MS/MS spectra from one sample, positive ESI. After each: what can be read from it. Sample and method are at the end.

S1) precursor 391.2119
81.0701 2.3, 93.0699 2.8, 95.0492 3.4, 95.0854 3.3, 97.0650 2.3, 107.0857 4.0, 109.0648 3.8, 109.1014 3.0, 119.0856 3.8, 121.1014 3.8, 123.0804 3.1, 133.1011 3.7, 135.0804 3.3, 145.1013 3.9, 147.1170 2.2, 149.0235 100.0 [C8H5O3+], 149.0964 3.0, 157.1013 2.7, 159.0806 2.3, 159.1163 3.1, 161.0963 2.5, 167.0340 10.5 [C8H7O4+], 171.1171 3.6, 179.1070 2.8, 183.1169 2.4, 185.1329 2.5, 187.1122 2.3, 195.1016 3.1, 195.1172 2.2, 199.1121 2.7, 313.1805 3.6, 327.1949 4.3 [C21H27O3+], 345.2072 2.7, 355.1893 3.3, 373.2020 5.4 [C22H29O5+], 391.2134 14.8 [C22H31O6+ precursor]
What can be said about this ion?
Composition C22H31O6+; not identified further. (p = 1.00). Observed at 8.4 min.

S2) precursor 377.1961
81.0703 26.6 [C6H9+], 93.0700 24.3 [C7H9+], 95.0491 21.1 [C6H7O+], 95.0856 32.1 [C7H11+], 105.0697 26.9 [C8H9+], 107.0855 30.4 [C8H11+], 109.0649 21.4 [C7H9O+], 109.1010 20.9 [C8H13+], 119.0856 29.0 [C9H11+], 121.1010 23.3 [C9H13+], 131.0860 20.8 [C10H11+], 133.1016 26.1, 135.0803 19.6 [C9H11O+], 143.0860 18.5 [C11H11+], 145.1013 29.8, 147.1167 19.6 [C11H15+], 149.0964 19.3 [C10H13O+], 157.1007 23.2 [C12H13+], 159.1173 23.7 [C12H15+], 161.0964 19.6 [C11H13O+], 171.1167 27.1 [C13H15+], 173.0962 20.2 [C12H13O+], 175.1119 19.5 [C12H15O+], 189.0913 19.2 [C12H13O2+], 211.1491 21.1 [C16H19+], 253.1577 21.7, 271.1696 20.7 [C18H23O2+], 281.1541 22.0 [C19H21O2+], 285.1483 18.7 [C18H21O3+], 285.1852 24.8 [C19H25O2+], 299.1642 35.9 [C19H23O3+], 313.1803 32.7 [C20H25O3+], 331.1908 35.7 [C20H27O4+], 341.1753 37.6 [C21H25O4+], 359.1851 65.0 [C21H27O5+], 377.1954 100.0 [C21H29O6+ precursor]
What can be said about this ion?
Likely formula C21H28O6 ([M+H]+, ion C21H29O6+). Class: Prenol lipids. (p = 0.90). Observed at 8.4 min.

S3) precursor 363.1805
81.0701 27.2 [C6H9+], 93.0701 28.7 [C7H9+], 95.0494 24.0 [C6H7O+], 95.0856 33.5 [C7H11+], 105.0701 40.5 [C8H9+], 107.0858 46.1 [C8H11+], 109.0649 24.1 [C7H9O+], 109.1012 33.7 [C8H13+], 119.0855 39.0 [C9H11+], 121.1012 28.0 [C9H13+], 123.0805 26.5 [C8H11O+], 133.1014 33.8, 143.0854 24.0 [C11H11+], 145.1014 36.1, 147.1169 27.9 [C11H15+], 157.1014 36.8 [C12H13+], 159.1168 47.8 [C12H15+], 161.0961 25.1 [C11H13O+], 171.1168 38.7 [C13H15+], 175.1121 32.1 [C12H15O+], 185.1327 27.8 [C14H17+], 197.1329 27.7 [C15H17+], 199.1121 25.7 [C14H15O+], 217.1223 29.7 [C14H17O2+], 243.1391 23.8, 257.1540 32.6 [C17H21O2+], 271.1694 43.0 [C18H23O2+], 285.1492 26.1 [C18H21O3+], 285.1858 26.0 [C19H25O2+], 299.1646 40.9 [C19H23O3+], 299.2010 25.1, 317.1748 37.5 [C19H25O4+], 327.1588 34.1 [C20H23O4+], 345.1703 71.7 [C20H25O5+], 345.2069 35.5, 363.1796 100.0 [C20H27O6+ precursor]
Which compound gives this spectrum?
Likely formula C20H26O6 ([M+H]+, ion C20H27O6+). (p = 0.91). Observed at 8.3 min.

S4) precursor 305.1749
93.0701 14.2 [C7H9+], 95.0856 20.0 [C7H11+], 105.0699 14.5 [C8H9+], 107.0859 19.6 [C8H11+], 109.0649 17.6 [C7H9O+], 119.0855 28.8 [C9H11+], 121.1012 21.1 [C9H13+], 123.0806 16.3 [C8H11O+], 133.1013 17.7, 145.1012 25.8, 151.0754 15.4 [C9H11O2+], 157.1015 26.1 [C12H13+], 159.1170 33.6 [C12H15+], 161.0961 19.7 [C11H13O+], 171.1169 23.5 [C13H15+], 173.1324 17.3, 175.1118 15.9 [C12H15O+], 185.0960 15.9 [C13H13O+], 185.1326 25.9 [C14H17+], 187.1118 19.3 [C13H15O+], 189.0911 14.3 [C12H13O2+], 189.1284 14.6 [C13H17O+], 199.1479 19.0, 201.1281 18.5 [C14H17O+], 203.1073 14.1 [C13H15O2+], 203.1437 14.6 [C14H19O+], 227.1433 16.5 [C16H19O+], 241.1588 29.1 [C17H21O+], 245.1543 30.4 [C16H21O2+], 247.1331 23.4 [C15H19O3+], 259.1697 39.9 [C17H23O2+], 269.1542 24.5 [C18H21O2+], 287.1285 14.5, 287.1644 65.1 [C18H23O3+], 287.2003 27.3, 305.1746 100.0 [C18H25O4+ precursor]
Identity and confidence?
Level 3: related to the [M+H]+ ion of parthenolide, C=C1C(=O)OC2C1CCC(C)=CCCC1(C)OC21, with +C3H4O (+56.0262 Da). That gives C18H24O4 ([M+H]+). Treat the relationship as a lead only. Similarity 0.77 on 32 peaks. Observed at 8.3 min.

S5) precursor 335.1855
81.0700 27.3 [C6H9+], 93.0700 30.5 [C7H9+], 95.0856 33.6 [C7H11+], 105.0701 27.1 [C8H9+], 107.0855 36.8 [C8H11+], 109.0649 23.3 [C7H9O+], 109.1013 28.7 [C8H13+], 119.0856 33.4 [C9H11+], 121.1012 31.4 [C9H13+], 123.0806 22.4 [C8H11O+], 131.0854 22.5 [C10H11+], 133.1012 30.2, 135.0806 30.7 [C9H11O+], 145.1010 29.6, 147.1167 23.4 [C11H15+], 149.0965 21.9 [C10H13O+], 155.1069 32.6 [C9H15O2+], 157.1010 24.4 [C12H13+], 159.1172 26.5 [C12H15+], 171.1167 25.9 [C13H15+], 173.1318 27.2 [C13H17+], 175.1115 26.5 [C12H15O+], 187.1123 27.0 [C13H15O+], 197.1330 22.4 [C15H17+], 211.1486 25.6 [C16H19+], 229.1589 22.8 [C16H21O+], 243.1387 26.5 [C16H19O2+], 257.1539 34.8 [C17H21O2+], 271.1696 49.2 [C18H23O2+], 289.1801 51.3 [C18H25O3+], 299.1647 43.5 [C19H23O3+], 299.2010 26.3, 303.1591 30.7 [C18H23O4+], 317.1751 66.5 [C19H25O4+], 317.2121 27.4, 335.1851 100.0 [C19H27O5+ precursor]
What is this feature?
Composition C19H27O5+; not identified further. (p = 1.00). Observed at 8.4 min.

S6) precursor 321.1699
81.0701 15.0 [C6H9+], 83.0493 17.9 [C5H7O+], 93.0700 14.5 [C7H9+], 105.0701 14.2 [C8H9+], 107.0856 20.7 [C8H11+], 109.0649 20.3 [C7H9O+], 119.0855 20.8 [C9H11+], 121.1013 17.5 [C9H13+], 129.0549 24.0 [C6H9O3+], 133.1012 18.9, 141.0547 24.8 [C7H9O3+], 145.1015 26.1, 147.1171 16.0 [C11H15+], 149.0962 22.5 [C10H13O+], 157.1014 21.9 [C12H13+], 159.1170 18.9 [C12H15+], 163.1116 15.1 [C11H15O+], 165.0551 15.6 [C9H9O3+], 171.1171 13.9 [C13H15+], 173.1325 16.0 [C13H17+], 175.1117 35.3 [C12H15O+], 187.1118 14.5 [C13H15O+], 197.1321 14.4 [C15H17+], 215.1071 15.2 [C14H15O2+], 217.1224 15.5 [C14H17O2+], 243.1018 26.4 [C15H15O3+], 243.1383 17.1 [C16H19O2+], 257.1548 19.9, 261.1489 26.7 [C16H21O3+], 267.1385 26.1 [C18H19O2+], 275.1647 36.6 [C17H23O3+], 285.1490 67.8 [C18H21O3+], 285.1847 18.0, 303.1594 79.9 [C18H23O4+], 303.1956 29.4, 321.1698 100.0 [C18H25O5+ precursor]
What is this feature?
Composition C18H25O5+; not identified further. (p = 1.00). Observed at 8.3 min.

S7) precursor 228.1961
75.0266 6.1, 79.0543 5.1 [C6H7+], 81.0701 40.6 [C6H9+], 83.0857 37.4 [C6H11+], 85.0649 5.3 [C5H9O+], 91.0543 5.5 [C7H7+], 93.0700 12.3 [C7H9+], 95.0856 100.0 [C7H11+], 97.0649 9.9 [C6H9O+], 97.1013 25.5 [C7H13+], 99.0807 3.3, 105.0699 6.5 [C8H9+], 107.0855 7.4 [C8H11+], 109.0649 2.2, 109.1013 62.9 [C8H13+], 111.0805 10.9 [C7H11O+], 111.1169 3.9, 115.0754 2.1, 119.0857 17.3 [C9H11+], 121.1012 6.0 [C9H13+], 123.0805 4.1 [C8H11O+], 123.1169 9.1 [C9H15+], 125.0964 2.6, 129.0909 3.2, 133.1013 20.4, 135.1169 6.7 [C10H15+], 137.0961 8.0, 147.1171 12.9 [C11H15+], 149.1326 7.1 [C11H17+], 151.1121 4.1 [C10H15O+], 151.1482 10.3 [C11H19+], 175.1483 66.3 [C13H19+], 193.1588 27.5 [C13H21O+], 210.1859 3.0, 211.1695 7.0 [C13H23O2+], 228.1967 11.4 [C13H26NO2+ precursor]
What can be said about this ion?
Composition C13H26NO2+; not identified further. (p = 1.00). Observed at 8.3 min.

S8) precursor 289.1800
93.0700 12.8 [C7H9+], 95.0857 16.7 [C7H11+], 105.0699 15.2 [C8H9+], 107.0854 19.4 [C8H11+], 109.0648 12.9 [C7H9O+], 109.1013 12.9 [C8H13+], 119.0858 25.9 [C9H11+], 133.1013 16.8, 135.0802 15.0 [C9H11O+], 143.0857 14.3 [C11H11+], 145.1011 23.2, 147.0807 12.7 [C10H11O+], 157.1016 20.1 [C12H13+], 159.1170 23.6 [C12H15+], 161.0965 12.2 [C11H13O+], 169.1017 13.8 [C13H13+], 171.1170 13.9 [C13H15+], 173.0961 19.6 [C12H13O+], 173.1329 14.9 [C13H17+], 183.1178 13.1 [C14H15+], 185.1326 20.8 [C14H17+], 187.1118 23.3 [C13H15O+], 201.1275 19.9 [C14H17O+], 211.1485 14.6 [C16H19+], 212.1648 14.5, 215.1069 17.5 [C14H15O2+], 225.1279 14.3 [C16H17O+], 225.1636 14.0 [C17H21+], 229.1233 15.7 [C15H17O2+], 229.1587 32.7 [C16H21O+], 243.1375 14.7 [C16H19O2+], 243.1744 22.4 [C17H23O+], 253.1588 13.5 [C18H21O+], 271.1337 19.8, 271.1696 71.4 [C18H23O2+], 289.1802 100.0 [C18H25O3+ precursor]
Identity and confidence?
Composition C18H25O3+; not identified further. (p = 1.00). Observed at 8.3 min.

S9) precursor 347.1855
81.0702 17.1 [C6H9+], 93.0701 17.1 [C7H9+], 95.0856 15.6 [C7H11+], 105.0701 12.8 [C8H9+], 107.0857 17.9 [C8H11+], 109.0649 15.0 [C7H9O+], 114.1278 35.2, 119.0854 21.6 [C9H11+], 121.1015 15.3 [C9H13+], 133.1013 20.4, 135.0804 13.8 [C9H11O+], 145.1012 16.8, 147.0808 12.9 [C10H11O+], 147.1170 11.8 [C11H15+], 157.1014 15.0 [C12H13+], 159.1171 15.2 [C12H15+], 161.0963 12.6 [C11H13O+], 165.0548 17.5 [C9H9O3+], 171.1170 18.0 [C13H15+], 185.1328 11.6 [C14H17+], 199.1117 15.6 [C14H15O+], 199.1485 14.3 [C15H19+], 209.1330 11.7 [C16H17+], 227.1071 13.1 [C15H15O2+], 241.1581 15.2 [C17H21O+], 255.1380 14.8 [C17H19O2+], 255.1742 14.8 [C18H23O+], 269.1540 21.9 [C18H21O2+], 283.1697 30.5 [C19H23O2+], 287.1646 27.5 [C18H23O3+], 301.1801 30.0 [C19H25O3+], 302.2848 23.9, 311.1646 24.4 [C20H23O3+], 329.1751 50.1 [C20H25O4+], 329.2110 13.4, 347.1853 100.0 [C20H27O5+ precursor]
Which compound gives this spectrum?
Composition C20H27O5+; not identified further. (p = 1.00). Observed at 8.4 min.

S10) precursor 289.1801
95.0855 13.6 [C7H11+], 105.0700 10.8 [C8H9+], 107.0858 13.1 [C8H11+], 119.0858 21.7 [C9H11+], 121.1012 12.9 [C9H13+], 131.0860 12.4 [C10H11+], 133.1013 15.8, 135.0804 12.4 [C9H11O+], 143.0852 13.4 [C11H11+], 145.1013 19.3, 147.0809 10.8 [C10H11O+], 157.1010 16.8 [C12H13+], 159.1166 14.6 [C12H15+], 161.0960 10.6 [C11H13O+], 169.1014 15.7 [C13H13+], 171.1171 19.2 [C13H15+], 173.0965 16.5 [C12H13O+], 173.1327 11.5 [C13H17+], 183.1172 13.0 [C14H15+], 185.1330 17.4 [C14H17+], 187.1121 18.8 [C13H15O+], 197.1322 17.6 [C15H17+], 201.1280 13.0 [C14H17O+], 213.1279 14.2 [C15H17O+], 215.1074 11.7 [C14H15O2+], 215.1440 10.3 [C15H19O+], 225.1284 12.0 [C16H17O+], 225.1636 13.9 [C17H21+], 229.1227 19.3 [C15H17O2+], 229.1590 16.4 [C16H21O+], 231.1384 13.5 [C15H19O2+], 243.1380 18.2 [C16H19O2+], 243.1747 24.6 [C17H23O+], 271.1335 21.2, 271.1697 48.4 [C18H23O2+], 289.1802 100.0 [C18H25O3+ precursor]
Which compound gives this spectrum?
Composition C18H25O3+; not identified further. (p = 0.98). Observed at 8.4 min.

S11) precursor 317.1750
93.0699 16.3 [C7H9+], 95.0856 12.3 [C7H11+], 105.0699 14.4 [C8H9+], 107.0856 17.6 [C8H11+], 109.1017 11.4 [C8H13+], 119.0855 16.1 [C9H11+], 121.1017 10.5 [C9H13+], 131.0858 10.9 [C10H11+], 133.1012 15.9, 135.0809 10.5 [C9H11O+], 143.0862 10.4 [C11H11+], 145.1011 16.5, 157.1012 18.5 [C12H13+], 159.1173 15.2 [C12H15+], 161.0962 28.1 [C11H13O+], 171.1168 15.2 [C13H15+], 173.0963 11.5 [C12H13O+], 173.1323 11.5 [C13H17+], 183.1172 17.6 [C14H15+], 197.1324 13.9 [C15H17+], 201.1274 10.8 [C14H17O+], 211.1487 16.8 [C16H19+], 215.1074 13.1 [C14H15O2+], 225.1278 12.6 [C16H17O+], 229.1586 11.5 [C16H21O+], 239.1440 12.1 [C17H19O+], 243.1394 12.2, 243.1756 10.9, 253.1589 14.3 [C18H21O+], 257.1536 26.1 [C17H21O2+], 271.1696 32.1 [C18H23O2+], 281.1543 14.9 [C19H21O2+], 299.1290 13.1, 299.1648 47.9 [C19H23O3+], 299.2007 19.9, 317.1748 100.0 [C19H25O4+ precursor]
What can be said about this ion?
Composition C19H25O4+; not identified further. (p = 1.00). Observed at 8.3 min.

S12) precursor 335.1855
81.0700 23.4 [C6H9+], 93.0699 22.5 [C7H9+], 95.0856 27.7 [C7H11+], 105.0698 18.9 [C8H9+], 107.0856 33.5 [C8H11+], 109.0649 20.1 [C7H9O+], 109.1012 20.7 [C8H13+], 119.0859 30.3 [C9H11+], 121.1013 30.9 [C9H13+], 123.0807 24.6 [C8H11O+], 131.0855 23.7 [C10H11+], 133.1011 26.6, 135.0806 20.7 [C9H11O+], 145.1014 28.6, 151.0757 20.0 [C9H11O2+], 157.1006 20.6 [C12H13+], 159.1168 27.7 [C12H15+], 161.0966 19.2 [C11H13O+], 171.1168 24.9 [C13H15+], 173.0962 20.7 [C12H13O+], 173.1329 20.9 [C13H17+], 175.1118 18.0 [C12H15O+], 183.1171 18.5 [C14H15+], 187.1115 20.7 [C13H15O+], 201.1281 19.9 [C14H17O+], 229.1231 21.9 [C15H17O2+], 229.1588 17.9 [C16H21O+], 243.1382 24.8 [C16H19O2+], 257.1541 26.9 [C17H21O2+], 271.1696 39.8 [C18H23O2+], 275.1650 18.6 [C17H23O3+], 289.1801 40.5 [C18H25O3+], 299.1649 25.4 [C19H23O3+], 317.1752 56.8 [C19H25O4+], 317.2120 28.7, 335.1851 100.0 [C19H27O5+ precursor]
What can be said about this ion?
Composition C19H27O5+; not identified further. (p = 0.99). Observed at 8.5 min.

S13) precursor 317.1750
81.0702 13.8 [C6H9+], 93.0699 14.7 [C7H9+], 95.0858 15.1 [C7H11+], 105.0701 16.5 [C8H9+], 107.0856 23.6 [C8H11+], 109.0649 13.9 [C7H9O+], 109.1014 15.7 [C8H13+], 119.0857 22.6 [C9H11+], 133.1015 19.5, 135.0802 13.7 [C9H11O+], 140.0164 16.9, 143.0854 14.2 [C11H11+], 145.1010 21.0, 157.1018 19.3 [C12H13+], 159.1168 16.8 [C12H15+], 161.0961 19.0 [C11H13O+], 169.1016 14.5 [C13H13+], 171.1171 23.6 [C13H15+], 173.0965 19.9 [C12H13O+], 183.1169 16.9 [C14H15+], 185.1327 15.0 [C14H17+], 187.1123 13.7 [C13H15O+], 197.1330 21.5 [C15H17+], 211.1480 18.7 [C16H19+], 225.1633 15.5 [C17H21+], 238.0130 26.5, 239.1435 15.8 [C17H19O+], 243.1386 14.2 [C16H19O2+], 253.1599 21.9, 257.1547 24.8 [C17H21O2+], 271.1696 46.6 [C18H23O2+], 281.1538 22.6 [C19H21O2+], 294.0750 30.2, 299.1645 54.4 [C19H23O3+], 299.2006 22.4, 317.1747 100.0 [C19H25O4+ precursor]
Which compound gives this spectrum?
Composition C19H25O4+; not identified further. (p = 1.00). Observed at 8.4 min.

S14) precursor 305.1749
81.0701 14.0 [C6H9+], 93.0701 15.2 [C7H9+], 95.0856 19.1 [C7H11+], 97.0650 18.9 [C6H9O+], 107.0857 19.6 [C8H11+], 109.0647 15.6 [C7H9O+], 109.1014 14.8 [C8H13+], 119.0856 20.4 [C9H11+], 121.1012 20.6 [C9H13+], 131.0856 13.9 [C10H11+], 133.1011 18.1, 135.0808 15.9 [C9H11O+], 143.0855 14.2 [C11H11+], 145.1015 22.7, 157.1013 27.0 [C12H13+], 159.1169 32.9 [C12H15+], 161.0961 14.3 [C11H13O+], 171.1167 22.4 [C13H15+], 173.1328 20.2 [C13H17+], 175.1116 20.0 [C12H15O+], 185.1327 22.9 [C14H17+], 189.0910 13.9 [C12H13O2+], 199.1120 15.0 [C14H15O+], 199.1483 19.0 [C15H19+], 203.1065 15.3 [C13H15O2+], 205.1226 15.2 [C13H17O2+], 213.1278 14.3 [C15H17O+], 213.1636 14.0 [C16H21+], 227.1436 21.5 [C16H19O+], 241.1589 25.1 [C17H21O+], 245.1539 27.4 [C16H21O2+], 259.1695 43.7 [C17H23O2+], 269.1541 22.1 [C18H21O2+], 287.1642 61.7 [C18H23O3+], 287.2003 22.7, 305.1749 100.0 [C18H25O4+ precursor]
What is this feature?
Composition C18H25O4+; not identified further. (p = 1.00). Observed at 8.4 min.

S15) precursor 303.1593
81.0701 13.4 [C6H9+], 95.0856 18.0 [C7H11+], 97.0649 12.1 [C6H9O+], 105.0699 12.8 [C8H9+], 107.0857 18.5 [C8H11+], 119.0857 17.9 [C9H11+], 121.1012 14.0 [C9H13+], 131.0854 12.2 [C10H11+], 133.1013 24.8, 135.0805 12.9 [C9H11O+], 143.0859 14.3 [C11H11+], 145.1012 18.4, 147.0806 12.7 [C10H11O+], 147.1162 13.0 [C11H15+], 157.1013 26.2 [C12H13+], 159.1166 18.2 [C12H15+], 161.0962 16.3 [C11H13O+], 169.1014 14.8 [C13H13+], 171.1170 17.2 [C13H15+], 173.0961 16.1 [C12H13O+], 183.1169 19.1 [C14H15+], 185.1324 15.5 [C14H17+], 187.1115 16.4 [C13H15O+], 197.1325 23.6 [C15H17+], 201.1275 12.4 [C14H17O+], 211.1481 15.4 [C16H19+], 215.1431 14.4 [C15H19O+], 225.1277 13.9 [C16H17O+], 239.1431 14.8 [C17H19O+], 243.1389 22.5 [C16H19O2+], 257.1539 33.2 [C17H21O2+], 257.1911 13.9, 267.1386 12.3 [C18H19O2+], 285.1488 42.9 [C18H21O3+], 285.1850 36.9, 303.1588 100.0 [C18H23O4+ precursor]
Best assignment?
Composition C18H23O4+; not identified further. (p = 0.99). Observed at 8.4 min.

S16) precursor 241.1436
79.0544 5.4 [C6H7+], 81.0701 9.6 [C6H9+], 93.0699 13.3 [C7H9+], 95.0855 15.0 [C7H11+], 99.0443 5.9 [C5H7O2+], 105.0701 6.9 [C8H9+], 107.0856 32.7 [C8H11+], 109.1014 16.4 [C8H13+], 111.0806 6.1 [C7H11O+], 119.0856 17.0 [C9H11+], 121.1012 100.0 [C9H13+], 123.0805 14.9 [C8H11O+], 125.0962 35.1 [C8H13O+], 133.1013 10.5, 135.0806 7.6 [C9H11O+], 135.1169 89.8 [C10H15+], 137.0962 6.3 [C9H13O+], 139.0753 7.3 [C8H11O2+], 145.1013 19.6, 149.0963 5.3 [C10H13O+], 153.0910 6.6 [C9H13O2+], 153.1275 12.7 [C10H17O+], 159.1170 18.2 [C12H15+], 161.0961 7.4 [C11H13O+], 163.1119 46.2 [C11H15O+], 165.0911 10.1 [C10H13O2+], 167.0708 8.4 [C9H11O3+], 177.1275 25.0 [C12H17O+], 179.1056 6.6, 181.1224 34.7 [C11H17O2+], 187.1124 6.3 [C13H15O+], 195.1369 9.2, 205.1225 48.9 [C13H17O2+], 223.1328 36.9 [C13H19O3+], 223.1661 6.3, 241.1422 54.9 [C13H21O4+ precursor]
Which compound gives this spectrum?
Likely formula C13H20O4 ([M+H]+, ion C13H21O4+). (p = 0.96). Observed at 8.4 min.

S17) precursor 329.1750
81.0701 9.8 [C6H9+], 83.0494 13.2 [C5H7O+], 93.0701 10.9 [C7H9+], 95.0856 9.6 [C7H11+], 105.0697 12.4 [C8H9+], 107.0857 10.5 [C8H11+], 109.0649 24.5 [C7H9O+], 109.1014 9.6 [C8H13+], 117.0700 22.0 [C9H9+], 119.0858 15.1 [C9H11+], 121.1015 12.6 [C9H13+], 133.1012 9.5, 135.0807 12.3 [C9H11O+], 137.0961 10.6 [C9H13O+], 145.0651 9.9 [C10H9O+], 145.1010 11.9, 149.0970 12.0 [C10H13O+], 157.1012 11.8 [C12H13+], 159.0809 9.5 [C11H11O+], 159.1171 10.1 [C12H15+], 163.0760 13.5 [C10H11O2+], 171.1172 10.9 [C13H15+], 173.0962 10.5 [C12H13O+], 175.0751 16.7 [C11H11O2+], 177.0910 14.2 [C11H13O2+], 187.1110 12.3 [C13H15O+], 197.1326 9.6 [C15H17+], 209.1331 13.0 [C16H17+], 227.1072 9.5 [C15H15O2+], 237.1643 11.1 [C18H21+], 269.1544 15.6 [C18H21O2+], 283.1696 21.4 [C19H23O2+], 293.1520 11.4, 311.1647 37.6 [C20H23O3+], 311.2009 11.8, 329.1741 100.0 [C20H25O4+ precursor]
What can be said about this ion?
Composition C20H25O4+; not identified further. (p = 1.00). Observed at 8.4 min.

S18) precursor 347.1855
81.0701 16.6 [C6H9+], 93.0700 16.9 [C7H9+], 95.0855 16.7 [C7H11+], 105.0699 14.2 [C8H9+], 107.0856 20.5 [C8H11+], 109.0648 17.3 [C7H9O+], 109.1013 14.7 [C8H13+], 114.1279 49.5, 119.0856 25.2 [C9H11+], 121.1013 15.2 [C9H13+], 133.1011 20.5, 143.0857 14.4 [C11H11+], 145.1014 20.4, 157.1015 19.3 [C12H13+], 159.1170 16.7 [C12H15+], 161.0963 17.2 [C11H13O+], 171.1170 18.8 [C13H15+], 173.0963 14.6 [C12H13O+], 173.1328 15.1 [C13H17+], 187.1125 16.7 [C13H15O+], 197.1325 15.4 [C15H17+], 199.1124 14.8 [C14H15O+], 217.1221 15.4 [C14H17O2+], 227.1436 17.6 [C16H19O+], 241.1588 15.6 [C17H21O+], 255.1376 14.5 [C17H19O2+], 255.1741 19.1 [C18H23O+], 269.1541 20.6 [C18H21O2+], 283.1697 37.0 [C19H23O2+], 287.1643 25.7 [C18H23O3+], 301.1804 45.1 [C19H25O3+], 302.2849 29.1, 311.1648 21.4 [C20H23O3+], 329.1752 54.2 [C20H25O4+], 329.2117 15.0, 347.1852 100.0 [C20H27O5+ precursor]
Identity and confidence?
Composition C20H27O5+; not identified further. (p = 1.00). Observed at 8.3 min.

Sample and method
Source given for the study: environmental samples
MS platform: Q Exactive
Method: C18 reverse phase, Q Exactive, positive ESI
Extract: solid phase extraction (PPL), methanol
Material: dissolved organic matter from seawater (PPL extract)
Project: Lab ETNP 2017 and 2018
MassIVE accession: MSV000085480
